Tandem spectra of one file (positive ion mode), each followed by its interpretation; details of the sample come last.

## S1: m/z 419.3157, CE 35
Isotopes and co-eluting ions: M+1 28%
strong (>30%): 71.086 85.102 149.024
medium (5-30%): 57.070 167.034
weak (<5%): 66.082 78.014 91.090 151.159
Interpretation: Best formula C26H42O4 as [M+H]+; not identified further. tR 1.0 min.
Peaks: m/z 57.070 C4H9+ | m/z 71.086 C5H11+ | m/z 85.102 C6H13+ | m/z 149.024 C8H5O3+ | m/z 167.034 C8H7O4+

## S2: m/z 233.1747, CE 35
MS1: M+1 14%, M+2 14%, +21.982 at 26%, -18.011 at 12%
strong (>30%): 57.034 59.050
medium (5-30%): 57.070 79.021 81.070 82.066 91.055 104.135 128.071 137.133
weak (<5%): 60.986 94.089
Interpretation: The ion is C12H25O4+. Confidence 0.98. tR 1.1 min.
Possible structures (probability): C=CCOCC(C)OCC(C)OCC(C)O as [M+H]+, p=0.05 | Tetrapropylene glycol, CC(O)COC(C)COC(C)COC(C)CO as [M+H-H2O]+, p=0.05 | something else, p=0.90
Peaks: m/z 57.034 C3H5O+ (C9H20O3 lost) | m/z 57.070 C4H9+ (C8H16O4 lost) | m/z 59.050 C3H7O+ (C9H18O3 lost) | m/z 81.070 C6H9+ (C6H16O4 lost) | m/z 91.055 C7H7+ (C5H18O4 lost) | m/z 137.133 C10H17+ (C2H8O4 lost)

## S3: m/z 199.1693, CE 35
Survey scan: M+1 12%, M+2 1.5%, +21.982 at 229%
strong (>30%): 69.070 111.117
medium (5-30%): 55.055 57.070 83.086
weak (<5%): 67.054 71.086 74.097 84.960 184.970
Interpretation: The ion is C12H23O2+. Confidence 1.00. tR 1.0 min.
Peaks: m/z 55.055 C4H7+ (C8H16O2 lost) | m/z 57.070 C4H9+ (C8H14O2 lost) | m/z 67.054 C5H7+ (C7H16O2 lost) | m/z 69.070 C5H9+ (C7H14O2 lost) | m/z 83.086 C6H11+ (C6H12O2 lost) | m/z 111.117 C8H15+ (C4H8O2 lost)

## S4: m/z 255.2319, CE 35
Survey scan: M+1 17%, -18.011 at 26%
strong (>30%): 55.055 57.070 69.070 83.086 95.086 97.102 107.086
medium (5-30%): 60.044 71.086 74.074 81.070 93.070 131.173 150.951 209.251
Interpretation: The ion is C16H31O2+. Confidence 1.00. tR 1.1 min.
Peaks: m/z 55.055 C4H7+ | m/z 57.070 C4H9+ (C12H22O2 lost) | m/z 69.070 C5H9+ (C11H22O2 lost) | m/z 71.086 C5H11+ (C11H20O2 lost) | m/z 81.070 C6H9+ (C10H22O2 lost) | m/z 83.086 C6H11+ (C10H20O2 lost) | m/z 93.070 C7H9+ (C9H22O2 lost) | m/z 95.086 C7H11+ (C9H20O2 lost) | m/z 97.102 C7H13+ (C9H18O2 lost) | m/z 107.086 C8H11+ (C8H20O2 lost)

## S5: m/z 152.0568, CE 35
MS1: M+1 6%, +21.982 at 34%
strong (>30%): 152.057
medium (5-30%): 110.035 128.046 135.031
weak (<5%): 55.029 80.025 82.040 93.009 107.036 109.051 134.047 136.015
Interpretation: C5H5N5O, seen as [M+H]+. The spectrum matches guanine, Nc1nc2nc[nH]c2c(=O)[nH]1 (MSI level 2). tR 1.2 min.
Peaks: m/z 109.051 C4H5N4+ (HNCO lost) | m/z 110.035 C4H4N3O+ (CH2N2 lost) | m/z 134.047 C5H4N5+ (H2O lost) | m/z 135.031 C5H3N4O+ (NH3 lost) | m/z 152.057 C5H6N5O+ (precursor)

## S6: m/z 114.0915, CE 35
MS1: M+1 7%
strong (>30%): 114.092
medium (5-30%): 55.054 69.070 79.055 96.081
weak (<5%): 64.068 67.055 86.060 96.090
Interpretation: The ion is C6H12NO+. Confidence 1.00. tR 1.1 min.
Peaks: m/z 55.054 C4H7+ (C2H5NO lost) | m/z 67.055 C5H7+ (CH5NO lost) | m/z 69.070 C5H9+ (CH3NO lost) | m/z 79.055 C6H7+ (H2O + NH3 lost) | m/z 86.060 C4H8NO+ (C2H4 lost) | m/z 96.081 C6H10N+ (H2O lost) | m/z 114.092 C6H12NO+ (precursor)

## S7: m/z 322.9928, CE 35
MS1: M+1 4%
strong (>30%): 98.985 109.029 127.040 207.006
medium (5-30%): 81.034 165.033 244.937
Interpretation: The ion is C6H13O11P2+. Confidence 1.00. tR 1.1 min.
Possible structures for C6H14O12P2 [M+H-H2O]+ (probability): Fosfructose, O=P(O)(O)OCC1OC(O)(COP(=O)(O)O)C(O)C1O, p=0.30 | 1,6-di-O-phosphono-fructose, O=C(COP(=O)(O)O)C(O)C(O)C(O)COP(=O)(O)O, p=0.07 | something else, p=0.63
Peaks: m/z 81.034 C5H5O+ | m/z 98.985 H4O4P+ | m/z 109.029 C6H5O2+ | m/z 127.040 C6H7O3+ (H6O8P2 lost)

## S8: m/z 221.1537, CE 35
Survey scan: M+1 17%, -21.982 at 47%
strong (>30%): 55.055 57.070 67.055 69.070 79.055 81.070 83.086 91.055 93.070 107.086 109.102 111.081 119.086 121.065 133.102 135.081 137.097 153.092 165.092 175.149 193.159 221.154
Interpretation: The ion is C14H21O2+. Confidence 1.00. tR 1.1 min.
Peaks: m/z 55.055 C4H7+ (C10H14O2 lost) | m/z 57.070 C4H9+ (C10H12O2 lost) | m/z 67.055 C5H7+ (C9H14O2 lost) | m/z 69.070 C5H9+ (C9H12O2 lost) | m/z 79.055 C6H7+ (C8H14O2 lost) | m/z 81.070 C6H9+ (C8H12O2 lost) | m/z 83.086 C6H11+ (C8H10O2 lost) | m/z 91.055 C7H7+ (C7H14O2 lost) | m/z 93.070 C7H9+ (C7H12O2 lost) | m/z 107.086 C8H11+ (C6H10O2 lost) | m/z 109.102 C8H13+ (C6H8O2 lost) | m/z 111.081 C7H11O+ (C7H10O lost) | m/z 119.086 C9H11+ (C5H10O2 lost) | m/z 121.065 C8H9O+ (C6H12O lost) | m/z 133.102 C10H13+ (C4H8O2 lost) | m/z 135.081 C9H11O+ (C5H10O lost) | m/z 137.097 C9H13O+ (C5H8O lost) | m/z 153.092 C9H13O2+ (C5H8 lost) | m/z 165.092 C10H13O2+ (C4H8 lost) | m/z 175.149 C13H19+ (CH2O2 lost) | m/z 193.159 C13H21O+ (CO lost) | m/z 221.154 C14H21O2+ (precursor)

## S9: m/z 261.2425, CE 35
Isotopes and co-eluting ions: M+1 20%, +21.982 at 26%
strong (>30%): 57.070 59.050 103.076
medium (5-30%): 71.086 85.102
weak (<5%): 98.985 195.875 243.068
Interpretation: Likely formula C15H32O3 ([M+H]+, ion C15H33O3+). Class: Organooxygen compounds. Confidence 0.97. tR 1.0 min.
Possible structures for C15H32O3 [M+H]+ (probability): 1-[2-(2-methoxyethoxy)ethoxy]decane, CCCCCCCCCCOCCOCCOC, p=0.45 | something else, p=0.55
Peaks: m/z 57.070 C4H9+ | m/z 59.050 C3H7O+ | m/z 71.086 C5H11+ (C10H22O3 lost) | m/z 85.102 C6H13+ (C9H20O3 lost) | m/z 103.076 C5H11O2+ (C10H22O lost)

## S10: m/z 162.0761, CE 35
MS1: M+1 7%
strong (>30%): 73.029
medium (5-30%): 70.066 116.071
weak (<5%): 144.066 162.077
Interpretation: The ion is C6H12NO4+. Confidence 0.99. tR 0.9 min.
Peaks: m/z 70.066 C4H8N+ (C2H4O4 lost) | m/z 73.029 C3H5O2+ (C3H7NO2 lost) | m/z 116.071 C5H10NO2+ (CH2O2 lost) | m/z 162.077 C6H12NO4+ (precursor)

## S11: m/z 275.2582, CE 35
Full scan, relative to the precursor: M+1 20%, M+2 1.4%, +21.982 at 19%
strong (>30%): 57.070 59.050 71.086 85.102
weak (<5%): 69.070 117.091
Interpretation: Likely formula C16H34O3 ([M+H]+, ion C16H35O3+). Confidence 0.99. tR 1.1 min.
Possible structures for C16H34O3 [M+H]+ (probability): 1-(1-decoxypropan-2-yloxy)propan-2-ol, CCCCCCCCCCOCC(C)OCC(C)O, p=0.11 | CC(C)CCCC(C)CCOCC(C)OCC(C)O (in silico), p=0.08 | something else, p=0.81
Peaks: m/z 57.070 C4H9+ | m/z 59.050 C3H7O+ | m/z 71.086 C5H11+ | m/z 85.102 C6H13+ (C10H22O3 lost)

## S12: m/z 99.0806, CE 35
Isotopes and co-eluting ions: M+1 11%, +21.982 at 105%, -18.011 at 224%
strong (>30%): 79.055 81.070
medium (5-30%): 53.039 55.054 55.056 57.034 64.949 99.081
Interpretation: Likely formula C6H10O ([M+H]+, ion C6H11O+). Confidence 0.78. tR 1.1 min.
Possible structures for C6H10O [M+H]+ (probability): Cyclohexanone, O=C1CCCCC1, p=0.21 | 3-methylcyclopentanone, CC1CCC(=O)C1, p=0.08 | 4-hexen-3-one, CC=CC(=O)CC, p=0.07 | something else, p=0.64
Peaks: m/z 53.039 C4H5+ (C2H6O lost) | m/z 55.054 C4H7+ (C2H4O lost) | m/z 57.034 C3H5O+ (C3H6 lost) | m/z 81.070 C6H9+ (H2O lost) | m/z 99.081 C6H11O+ (precursor)

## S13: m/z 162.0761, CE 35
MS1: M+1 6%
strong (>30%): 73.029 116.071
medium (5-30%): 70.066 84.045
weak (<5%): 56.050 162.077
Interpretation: The ion is C6H12NO4+. Confidence 0.99. tR 1.1 min.
Peaks: m/z 70.066 C4H8N+ (C2H4O4 lost) | m/z 73.029 C3H5O2+ (C3H7NO2 lost) | m/z 84.045 C4H6NO+ (C2H6O3 lost) | m/z 116.071 C5H10NO2+ (CH2O2 lost) | m/z 162.077 C6H12NO4+ (precursor)

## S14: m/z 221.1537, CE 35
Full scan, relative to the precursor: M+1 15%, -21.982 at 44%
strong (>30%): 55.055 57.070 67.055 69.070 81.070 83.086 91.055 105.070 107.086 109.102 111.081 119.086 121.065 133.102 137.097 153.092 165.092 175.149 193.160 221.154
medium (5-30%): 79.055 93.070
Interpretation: The ion is C14H21O2+. Confidence 1.00. tR 1.1 min.
Peaks: m/z 55.055 C4H7+ (C10H14O2 lost) | m/z 57.070 C4H9+ (C10H12O2 lost) | m/z 67.055 C5H7+ (C9H14O2 lost) | m/z 69.070 C5H9+ (C9H12O2 lost) | m/z 79.055 C6H7+ (C8H14O2 lost) | m/z 81.070 C6H9+ (C8H12O2 lost) | m/z 83.086 C6H11+ (C8H10O2 lost) | m/z 91.055 C7H7+ (C7H14O2 lost) | m/z 93.070 C7H9+ (C7H12O2 lost) | m/z 105.070 C8H9+ (C6H12O2 lost) | m/z 107.086 C8H11+ (C6H10O2 lost) | m/z 109.102 C8H13+ (C6H8O2 lost) | m/z 111.081 C7H11O+ (C7H10O lost) | m/z 119.086 C9H11+ (C5H10O2 lost) | m/z 121.065 C8H9O+ (C6H12O lost) | m/z 133.102 C10H13+ (C4H8O2 lost) | m/z 137.097 C9H13O+ (C5H8O lost) | m/z 153.092 C9H13O2+ (C5H8 lost) | m/z 165.092 C10H13O2+ (C4H8 lost) | m/z 175.149 C13H19+ (CH2O2 lost) | m/z 193.160 C13H21O+ (CO lost) | m/z 221.154 C14H21O2+ (precursor)

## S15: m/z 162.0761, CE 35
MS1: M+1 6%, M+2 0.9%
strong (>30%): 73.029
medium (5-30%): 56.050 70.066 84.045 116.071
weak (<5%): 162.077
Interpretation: The ion is C6H12NO4+. Confidence 0.99. tR 1.0 min.
Peaks: m/z 56.050 C3H6N+ (C3H6O4 lost) | m/z 70.066 C4H8N+ (C2H4O4 lost) | m/z 73.029 C3H5O2+ (C3H7NO2 lost) | m/z 84.045 C4H6NO+ (C2H6O3 lost) | m/z 116.071 C5H10NO2+ (CH2O2 lost) | m/z 162.077 C6H12NO4+ (precursor)

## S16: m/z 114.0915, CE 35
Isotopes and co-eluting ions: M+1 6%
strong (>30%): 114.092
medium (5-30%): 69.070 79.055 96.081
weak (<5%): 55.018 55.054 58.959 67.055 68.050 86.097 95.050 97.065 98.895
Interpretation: The ion is C6H12NO+. Confidence 1.00. tR 1.1 min.
Peaks: m/z 55.018 C3H3O+ (C3H9N lost) | m/z 55.054 C4H7+ (C2H5NO lost) | m/z 67.055 C5H7+ (CH5NO lost) | m/z 68.050 C4H6N+ (C2H6O lost) | m/z 69.070 C5H9+ (CH3NO lost) | m/z 79.055 C6H7+ (H2O + NH3 lost) | m/z 86.097 C5H12N+ (CO lost) | m/z 96.081 C6H10N+ (H2O lost) | m/z 97.065 C6H9O+ (NH3 lost) | m/z 114.092 C6H12NO+ (precursor)

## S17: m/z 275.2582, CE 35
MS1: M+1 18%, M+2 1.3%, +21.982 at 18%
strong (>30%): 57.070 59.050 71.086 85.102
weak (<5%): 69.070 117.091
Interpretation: Likely formula C16H34O3 ([M+H]+, ion C16H35O3+). Confidence 0.99. tR 1.0 min.
Possible structures for C16H34O3 [M+H]+ (probability): 1-(1-decoxypropan-2-yloxy)propan-2-ol, CCCCCCCCCCOCC(C)OCC(C)O, p=0.11 | CC(C)CCCC(C)CCOCC(C)OCC(C)O (in silico), p=0.08 | something else, p=0.81
Peaks: m/z 57.070 C4H9+ | m/z 59.050 C3H7O+ | m/z 71.086 C5H11+ | m/z 85.102 C6H13+ (C10H22O3 lost) | m/z 117.091 C6H13O2+ (C10H22O lost)

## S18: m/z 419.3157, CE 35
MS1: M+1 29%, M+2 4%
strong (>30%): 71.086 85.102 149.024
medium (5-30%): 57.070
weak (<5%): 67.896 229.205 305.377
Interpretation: Ion C26H43O4+; neutral C26H42O4, RDBE 6; structure open. tR 1.1 min.
Peaks: m/z 57.070 C4H9+ | m/z 71.086 C5H11+ | m/z 85.102 C6H13+ | m/z 149.024 C8H5O3+

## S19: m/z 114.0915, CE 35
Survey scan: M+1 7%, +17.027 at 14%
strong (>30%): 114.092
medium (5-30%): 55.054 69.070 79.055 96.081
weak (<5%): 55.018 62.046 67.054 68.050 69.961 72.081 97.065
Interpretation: The ion is C6H12NO+. Confidence 1.00. tR 1.0 min.
Peaks: m/z 55.018 C3H3O+ (C3H9N lost) | m/z 55.054 C4H7+ (C2H5NO lost) | m/z 67.054 C5H7+ (CH5NO lost) | m/z 68.050 C4H6N+ (C2H6O lost) | m/z 69.070 C5H9+ (CH3NO lost) | m/z 72.081 C4H10N+ (C2H2O lost) | m/z 79.055 C6H7+ (H2O + NH3 lost) | m/z 96.081 C6H10N+ (H2O lost) | m/z 97.065 C6H9O+ (NH3 lost) | m/z 114.092 C6H12NO+ (precursor)

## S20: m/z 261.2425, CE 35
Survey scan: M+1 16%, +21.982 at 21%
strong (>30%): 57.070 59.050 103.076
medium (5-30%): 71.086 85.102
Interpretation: Likely formula C15H32O3 ([M+H]+, ion C15H33O3+). Class: Organooxygen compounds. Confidence 0.97. tR 1.1 min.
Possible structures for C15H32O3 [M+H]+ (probability): 1-[2-(2-methoxyethoxy)ethoxy]decane, CCCCCCCCCCOCCOCCOC, p=0.45 | something else, p=0.55
Peaks: m/z 57.070 C4H9+ | m/z 59.050 C3H7O+ | m/z 71.086 C5H11+ (C10H22O3 lost) | m/z 85.102 C6H13+ (C9H20O3 lost) | m/z 103.076 C5H11O2+ (C10H22O lost)

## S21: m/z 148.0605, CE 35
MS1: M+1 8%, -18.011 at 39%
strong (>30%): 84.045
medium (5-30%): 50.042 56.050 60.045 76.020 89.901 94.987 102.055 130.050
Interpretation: The ion is C5H10NO4+. Class: Carboxylic acids and derivatives. Confidence 1.00. tR 1.0 min.
Peaks: m/z 56.050 C3H6N+ (C2H4O4 lost) | m/z 60.045 C2H6NO+ (C3H4O3 lost) | m/z 84.045 C4H6NO+ (CH2O2 + H2O lost) | m/z 102.055 C4H8NO2+ (CH2O2 lost) | m/z 130.050 C5H8NO3+ (H2O lost)

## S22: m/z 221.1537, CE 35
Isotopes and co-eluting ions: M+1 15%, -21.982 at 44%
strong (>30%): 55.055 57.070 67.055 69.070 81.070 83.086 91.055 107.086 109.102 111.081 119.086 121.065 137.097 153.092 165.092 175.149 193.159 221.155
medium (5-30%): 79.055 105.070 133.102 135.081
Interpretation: The ion is C14H21O2+. Confidence 1.00. tR 1.0 min.
Peaks: m/z 55.055 C4H7+ (C10H14O2 lost) | m/z 57.070 C4H9+ (C10H12O2 lost) | m/z 67.055 C5H7+ (C9H14O2 lost) | m/z 69.070 C5H9+ (C9H12O2 lost) | m/z 79.055 C6H7+ (C8H14O2 lost) | m/z 81.070 C6H9+ (C8H12O2 lost) | m/z 83.086 C6H11+ (C8H10O2 lost) | m/z 91.055 C7H7+ (C7H14O2 lost) | m/z 105.070 C8H9+ (C6H12O2 lost) | m/z 107.086 C8H11+ (C6H10O2 lost) | m/z 109.102 C8H13+ (C6H8O2 lost) | m/z 111.081 C7H11O+ (C7H10O lost) | m/z 119.086 C9H11+ (C5H10O2 lost) | m/z 121.065 C8H9O+ (C6H12O lost) | m/z 133.102 C10H13+ (C4H8O2 lost) | m/z 135.081 C9H11O+ (C5H10O lost) | m/z 137.097 C9H13O+ (C5H8O lost) | m/z 153.092 C9H13O2+ (C5H8 lost) | m/z 165.092 C10H13O2+ (C4H8 lost) | m/z 175.149 C13H19+ (CH2O2 lost) | m/z 193.159 C13H21O+ (CO lost) | m/z 221.155 C14H21O2+ (precursor)

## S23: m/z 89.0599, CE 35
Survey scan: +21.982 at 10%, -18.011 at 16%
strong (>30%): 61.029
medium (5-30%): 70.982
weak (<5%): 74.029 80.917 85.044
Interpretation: The ion is C4H9O2+. Confidence 0.91. tR 1.1 min.
Peaks: m/z 61.029 C2H5O2+ (C2H4 lost)

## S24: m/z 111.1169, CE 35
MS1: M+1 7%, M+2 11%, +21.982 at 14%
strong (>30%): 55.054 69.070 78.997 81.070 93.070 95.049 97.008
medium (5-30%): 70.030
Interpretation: The ion is C8H15+. Confidence 1.00. tR 0.9 min.
Peaks: m/z 55.054 C4H7+ (C4H8 lost) | m/z 69.070 C5H9+ (C3H6 lost) | m/z 81.070 C6H9+ (C2H6 lost)

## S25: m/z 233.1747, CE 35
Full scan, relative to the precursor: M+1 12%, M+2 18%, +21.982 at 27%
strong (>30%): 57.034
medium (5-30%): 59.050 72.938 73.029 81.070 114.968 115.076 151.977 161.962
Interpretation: The ion is C12H25O4+. Confidence 0.98. tR 0.9 min.
Possible structures (probability): C=CCOCC(C)OCC(C)OCC(C)O as [M+H]+, p=0.05 | Tetrapropylene glycol, CC(O)COC(C)COC(C)COC(C)CO as [M+H-H2O]+, p=0.05 | something else, p=0.90
Peaks: m/z 57.034 C3H5O+ (C9H20O3 lost) | m/z 59.050 C3H7O+ (C9H18O3 lost) | m/z 73.029 C3H5O2+ (C9H20O2 lost) | m/z 81.070 C6H9+ (C6H16O4 lost) | m/z 115.076 C6H11O2+ (C6H14O2 lost)

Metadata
Organism or sample type: Vibrio cholerae
Mass spectrometer: Thermo Fusion Orbitrap
Method: rp pos
Strain: N16961 background
Material: bacterial cells
Study: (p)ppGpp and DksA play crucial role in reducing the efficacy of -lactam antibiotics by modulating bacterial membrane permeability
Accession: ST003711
